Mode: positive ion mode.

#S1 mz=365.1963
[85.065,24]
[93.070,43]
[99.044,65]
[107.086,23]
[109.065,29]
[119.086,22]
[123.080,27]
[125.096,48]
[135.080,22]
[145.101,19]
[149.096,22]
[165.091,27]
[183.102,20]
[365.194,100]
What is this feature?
Ion formula C20H29O6+; adduct and structure open. (p = 0.99). It comes off at 8.2 min.
Peak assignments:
  85.065: C5H9O+
  93.070: C7H9+
  99.044: C5H7O2+
  107.086: C8H11+
  109.065: C7H9O+
  119.086: C9H11+
  125.096: C8H13O+
  183.102: C10H15O3+
  365.194: C20H29O6+ precursor

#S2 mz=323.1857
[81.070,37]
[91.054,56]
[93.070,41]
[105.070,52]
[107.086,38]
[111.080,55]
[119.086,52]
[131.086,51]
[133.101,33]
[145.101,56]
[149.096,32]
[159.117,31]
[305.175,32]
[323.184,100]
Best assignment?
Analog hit: Deoxyartemisinin | CC1CCC2C(C)C(=O)OC3OC4(C)CCC1C32O4 | [M+H]+ | delta +56.0262 | +C3H4O. So [M+H]+ of C18H26O5. The link is tentative. It comes off at 8.2 min.
Peak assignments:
  81.070: C6H9+
  91.054: C7H7+
  93.070: C7H9+
  105.070: C8H9+
  107.086: C8H11+
  111.080: C7H11O+
  119.086: C9H11+
  131.086: C10H11+
  159.117: C12H15+
  323.184: C18H27O5+ precursor

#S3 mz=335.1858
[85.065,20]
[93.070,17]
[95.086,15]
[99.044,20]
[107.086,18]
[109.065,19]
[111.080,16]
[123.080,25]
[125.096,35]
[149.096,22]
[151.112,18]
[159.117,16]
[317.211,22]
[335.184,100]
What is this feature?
Formula only (level 4): ion C19H27O5+; adduct uncertain. It comes off at 8.2 min.
Peak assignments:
  85.065: C5H9O+
  93.070: C7H9+
  95.086: C7H11+
  99.044: C5H7O2+
  107.086: C8H11+
  109.065: C7H9O+
  111.080: C7H11O+
  125.096: C8H13O+
  151.112: C10H15O+
  159.117: C12H15+
  335.184: C19H27O5+ precursor

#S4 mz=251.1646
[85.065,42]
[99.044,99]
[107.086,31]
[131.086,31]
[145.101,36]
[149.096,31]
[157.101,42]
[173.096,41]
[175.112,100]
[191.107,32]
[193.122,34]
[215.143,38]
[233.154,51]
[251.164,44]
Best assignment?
Ion formula C15H23O3+; adduct and structure open. (p = 1.00). It comes off at 8.2 min.
Peak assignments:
  85.065: C5H9O+
  99.044: C5H7O2+
  107.086: C8H11+
  131.086: C10H11+
  157.101: C12H13+
  173.096: C12H13O+
  175.112: C12H15O+
  191.107: C12H15O2+
  193.122: C12H17O2+
  215.143: C15H19O+
  233.154: C15H21O2+
  251.164: C15H23O3+ precursor

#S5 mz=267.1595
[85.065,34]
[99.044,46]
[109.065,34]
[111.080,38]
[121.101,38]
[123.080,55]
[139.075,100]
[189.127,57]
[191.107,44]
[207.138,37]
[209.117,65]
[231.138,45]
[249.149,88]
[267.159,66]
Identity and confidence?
Ion formula C15H23O4+; adduct and structure open. (p = 1.00). It comes off at 8.2 min.
Peak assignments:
  85.065: C5H9O+
  99.044: C5H7O2+
  109.065: C7H9O+
  111.080: C7H11O+
  139.075: C8H11O2+
  189.127: C13H17O+
  191.107: C12H15O2+
  207.138: C13H19O2+
  209.117: C12H17O3+
  231.138: C15H19O2+
  249.149: C15H21O3+
  267.159: C15H23O4+ precursor

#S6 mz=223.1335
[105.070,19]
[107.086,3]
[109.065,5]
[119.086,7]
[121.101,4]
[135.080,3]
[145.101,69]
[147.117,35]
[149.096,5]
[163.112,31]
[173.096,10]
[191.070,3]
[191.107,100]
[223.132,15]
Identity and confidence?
Ion C13H19O3+, likely [M+H]+ of C13H18O3; structure open. (p = 0.91). It comes off at 8.2 min.
Peak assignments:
  105.070: C8H9+
  109.065: C7H9O+
  119.086: C9H11+
  147.117: C11H15+
  163.112: C11H15O+
  173.096: C12H13O+
  191.107: C12H15O2+
  223.132: C13H19O3+ precursor

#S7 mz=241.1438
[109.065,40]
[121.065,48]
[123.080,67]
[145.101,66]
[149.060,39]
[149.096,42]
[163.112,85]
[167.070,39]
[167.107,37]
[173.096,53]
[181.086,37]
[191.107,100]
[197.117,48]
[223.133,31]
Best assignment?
Ion C13H21O4+, likely [M+H]+ of C13H20O4; structure open. (p = 0.84). It comes off at 8.2 min.
Peak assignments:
  109.065: C7H9O+
  163.112: C11H15O+
  167.070: C9H11O3+
  167.107: C10H15O2+
  173.096: C12H13O+
  181.086: C10H13O3+
  191.107: C12H15O2+
  197.117: C11H17O3+
  223.133: C13H19O3+

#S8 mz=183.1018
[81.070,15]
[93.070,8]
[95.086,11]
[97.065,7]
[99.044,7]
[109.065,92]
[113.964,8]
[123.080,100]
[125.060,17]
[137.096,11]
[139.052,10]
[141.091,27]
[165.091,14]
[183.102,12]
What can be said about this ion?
Ion formula C10H15O3+; adduct and structure open. (p = 0.99). It comes off at 8.2 min.
Peak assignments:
  81.070: C6H9+
  93.070: C7H9+
  95.086: C7H11+
  97.065: C6H9O+
  99.044: C5H7O2+
  109.065: C7H9O+
  137.096: C9H13O+
  141.091: C8H13O2+
  183.102: C10H15O3+ precursor

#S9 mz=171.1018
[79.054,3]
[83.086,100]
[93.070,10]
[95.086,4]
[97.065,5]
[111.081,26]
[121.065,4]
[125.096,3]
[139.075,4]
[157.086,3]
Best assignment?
Ion formula C9H15O3+; adduct and structure open. (p = 1.00). It comes off at 8.2 min.
Peak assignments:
  83.086: C6H11+
  93.070: C7H9+
  97.065: C6H9O+
  111.081: C7H11O+

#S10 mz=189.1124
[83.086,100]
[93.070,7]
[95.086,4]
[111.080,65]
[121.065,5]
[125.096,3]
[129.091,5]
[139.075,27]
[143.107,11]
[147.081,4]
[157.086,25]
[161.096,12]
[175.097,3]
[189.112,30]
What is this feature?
Ion formula C9H17O4+; adduct and structure open. (p = 1.00). It comes off at 8.2 min.
Peak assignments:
  83.086: C6H11+
  93.070: C7H9+
  111.080: C7H11O+
  129.091: C7H13O2+
  139.075: C8H11O2+
  143.107: C8H15O2+
  157.086: C8H13O3+
  189.112: C9H17O4+ precursor

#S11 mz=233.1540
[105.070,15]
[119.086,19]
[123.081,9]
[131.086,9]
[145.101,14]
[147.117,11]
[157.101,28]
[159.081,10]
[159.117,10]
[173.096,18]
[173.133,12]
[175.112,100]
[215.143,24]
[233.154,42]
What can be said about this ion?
Ion formula C15H21O2+; adduct and structure open. (p = 1.00). It comes off at 8.3 min.
Peak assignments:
  105.070: C8H9+
  119.086: C9H11+
  131.086: C10H11+
  147.117: C11H15+
  157.101: C12H13+
  159.081: C11H11O+
  159.117: C12H15+
  173.096: C12H13O+
  173.133: C13H17+
  175.112: C12H15O+
  215.143: C15H19O+
  233.154: C15H21O2+ precursor

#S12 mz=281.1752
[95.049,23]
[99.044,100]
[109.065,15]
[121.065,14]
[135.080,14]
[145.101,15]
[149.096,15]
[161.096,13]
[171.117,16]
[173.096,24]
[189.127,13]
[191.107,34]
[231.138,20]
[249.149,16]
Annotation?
Ion formula C16H25O4+; adduct and structure open. (p = 1.00). It comes off at 8.3 min.
Peak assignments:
  95.049: C6H7O+
  99.044: C5H7O2+
  109.065: C7H9O+
  161.096: C11H13O+
  171.117: C13H15+
  189.127: C13H17O+
  191.107: C12H15O2+
  231.138: C15H19O2+
  249.149: C15H21O3+

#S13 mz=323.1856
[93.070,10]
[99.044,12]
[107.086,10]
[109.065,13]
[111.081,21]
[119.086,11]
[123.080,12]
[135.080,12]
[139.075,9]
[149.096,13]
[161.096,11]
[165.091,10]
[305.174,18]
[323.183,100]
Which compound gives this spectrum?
Unassigned. It comes off at 8.3 min.

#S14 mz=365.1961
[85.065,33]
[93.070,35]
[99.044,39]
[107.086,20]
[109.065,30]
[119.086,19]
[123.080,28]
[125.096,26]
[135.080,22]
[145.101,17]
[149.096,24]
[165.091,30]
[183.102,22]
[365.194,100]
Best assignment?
Ion formula C20H29O6+; adduct and structure open. (p = 0.99). It comes off at 8.3 min.
Peak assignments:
  85.065: C5H9O+
  93.070: C7H9+
  99.044: C5H7O2+
  107.086: C8H11+
  109.065: C7H9O+
  119.086: C9H11+
  125.096: C8H13O+
  183.102: C10H15O3+
  365.194: C20H29O6+ precursor

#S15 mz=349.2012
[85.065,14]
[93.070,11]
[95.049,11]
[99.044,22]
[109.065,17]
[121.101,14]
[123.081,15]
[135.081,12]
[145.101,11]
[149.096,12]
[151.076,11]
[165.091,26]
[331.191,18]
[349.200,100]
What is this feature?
Ion formula C20H29O5+; adduct and structure open. (p = 0.99). It comes off at 8.3 min.
Peak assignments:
  85.065: C5H9O+
  93.070: C7H9+
  95.049: C6H7O+
  99.044: C5H7O2+
  109.065: C7H9O+
  151.076: C9H11O2+
  331.191: C20H27O4+
  349.200: C20H29O5+ precursor

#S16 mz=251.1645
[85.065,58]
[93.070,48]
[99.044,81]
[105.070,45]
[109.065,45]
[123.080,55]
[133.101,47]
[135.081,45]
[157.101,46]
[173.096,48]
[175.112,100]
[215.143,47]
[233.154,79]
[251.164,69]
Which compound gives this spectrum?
Ion formula C15H23O3+; adduct and structure open. (p = 1.00). It comes off at 8.3 min.
Peak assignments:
  85.065: C5H9O+
  93.070: C7H9+
  99.044: C5H7O2+
  105.070: C8H9+
  109.065: C7H9O+
  157.101: C12H13+
  173.096: C12H13O+
  175.112: C12H15O+
  215.143: C15H19O+
  233.154: C15H21O2+
  251.164: C15H23O3+ precursor

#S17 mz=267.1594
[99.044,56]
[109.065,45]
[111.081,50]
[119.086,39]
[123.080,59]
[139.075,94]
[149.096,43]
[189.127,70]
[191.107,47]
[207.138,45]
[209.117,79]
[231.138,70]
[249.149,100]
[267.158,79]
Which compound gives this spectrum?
Ion formula C15H23O4+; adduct and structure open. (p = 1.00). It comes off at 8.3 min.
Peak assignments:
  99.044: C5H7O2+
  109.065: C7H9O+
  111.081: C7H11O+
  119.086: C9H11+
  139.075: C8H11O2+
  189.127: C13H17O+
  191.107: C12H15O2+
  207.138: C13H19O2+
  209.117: C12H17O3+
  231.138: C15H19O2+
  249.149: C15H21O3+
  267.158: C15H23O4+ precursor

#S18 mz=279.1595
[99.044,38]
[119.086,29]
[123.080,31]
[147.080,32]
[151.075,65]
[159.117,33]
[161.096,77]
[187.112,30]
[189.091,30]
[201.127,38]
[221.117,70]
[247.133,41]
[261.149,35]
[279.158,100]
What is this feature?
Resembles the [M+H-H2O]+ spectrum of artemisinin (CC1CCC2C(C)C(=O)OC3OC4(C)CCC1C32OO4, m/z 265.1434); the precursor differs by +CH2. Ion formula C16H23O4+. The link is tentative. It comes off at 8.3 min.
Peak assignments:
  99.044: C5H7O2+
  119.086: C9H11+
  147.080: C10H11O+
  151.075: C9H11O2+
  159.117: C12H15+
  161.096: C11H13O+
  187.112: C13H15O+
  189.091: C12H13O2+
  201.127: C14H17O+
  221.117: C13H17O3+
  247.133: C15H19O3+
  261.149: C16H21O3+
  279.158: C16H23O4+ precursor

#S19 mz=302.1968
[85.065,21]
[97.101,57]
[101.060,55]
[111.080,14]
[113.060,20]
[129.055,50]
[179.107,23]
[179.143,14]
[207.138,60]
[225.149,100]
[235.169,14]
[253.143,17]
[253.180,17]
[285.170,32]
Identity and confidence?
Ion C15H28NO5+, likely [M+NH4]+ of C15H24O5; structure open. (p = 0.97). It comes off at 8.3 min.
Peak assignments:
  85.065: C5H9O+
  97.101: C7H13+
  101.060: C5H9O2+
  111.080: C7H11O+
  113.060: C6H9O2+
  129.055: C6H9O3+
  179.143: C12H19O+
  207.138: C13H19O2+
  225.149: C13H21O3+
  253.143: C14H21O4+
  285.170: C15H25O5+

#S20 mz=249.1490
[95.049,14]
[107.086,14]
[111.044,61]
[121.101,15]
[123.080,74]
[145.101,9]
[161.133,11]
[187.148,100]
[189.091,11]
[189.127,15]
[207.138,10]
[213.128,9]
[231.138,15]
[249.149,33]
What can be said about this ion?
Ion formula C15H21O3+; adduct and structure open. (p = 1.00) Possibly an in-source product of S17. It comes off at 8.3 min.
Peak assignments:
  95.049: C6H7O+
  107.086: C8H11+
  111.044: C6H7O2+
  161.133: C12H17+
  187.148: C14H19+
  189.091: C12H13O2+
  189.127: C13H17O+
  207.138: C13H19O2+
  213.128: C15H17O+
  231.138: C15H19O2+
  249.149: C15H21O3+ precursor

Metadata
Source given for the study: environmental samples
Mass spectrometer: Q Exactive
Preparation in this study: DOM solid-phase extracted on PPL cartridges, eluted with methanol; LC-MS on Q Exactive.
Sample metadata: setting: water depth 150 m; material: seawater dissolved organic matter (PPL extract); extract: PPL solid-phase extraction, methanol
Data set: DOM - Patagonia Fjord
Repository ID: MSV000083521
